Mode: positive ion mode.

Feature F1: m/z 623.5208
strong (>30%): 321.240 [C18H34NaO3+] 323.256
medium (5-30%): 322.243 324.259
weak (<5%): 245.039 319.224 321.202 321.294 321.345 324.871 325.225 325.259 326.269 349.278
-> The ion is C36H72NaO6+. It comes off at 461 s.

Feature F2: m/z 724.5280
strong (>30%): 184.073 361.274 [C23H37O3+] 364.261
medium (5-30%): 86.096 [C5H12N+] 101.071 185.078 269.235 337.272 [C21H37O3+] 362.278 542.492 [C36H64NO2+] 543.493 583.503 666.481 [C38H69NO6P+] 667.480
-> Ion formula probably C41H75NO7P+. It comes off at 568 s.

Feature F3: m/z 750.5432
strong (>30%): 184.072 361.275 [C23H37O3+]
medium (5-30%): 175.148 [C13H19+] 185.074 203.182 269.226 [C20H29+] 362.273 387.290 [C25H39O3+] 389.300 390.278 605.550 [C39H73O4+] 606.550 613.563 748.618
-> The ion is C43H77NO7P+. It comes off at 581 s.

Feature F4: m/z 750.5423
strong (>30%): 184.072 361.275 [C23H37O3+]
medium (5-30%): 123.115 135.077 185.075 203.175 362.276 363.286 387.287 [C25H39O3+] 390.278 392.293 605.556 [C42H71NO+•] 606.552 748.626
-> The ion is C43H77NO7P+. Likely class: Glycerophospholipids. It comes off at 609 s.

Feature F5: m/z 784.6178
strong (>30%): 184.073 247.117
medium (5-30%): 97.064 [C6H9O+] 124.037 125.000 [C2H6O4P+] 185.074 247.162 248.116 374.779 599.498
weak (<5%): 147.116 [C11H15+] 167.093 186.076 522.354 [C26H53NO7P+]
-> Formula only (level 4): ion C45H87NO7P+; adduct uncertain. It comes off at 797 s.

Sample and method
Species named by the depositors: Pseudomonas aeruginosa group
Acquired on: maXis
Health: cystic fibrosis
Material: sputum culture in artificial CF medium
Setting: pH 8.5
Data set: WinCF pH Experiments
Repository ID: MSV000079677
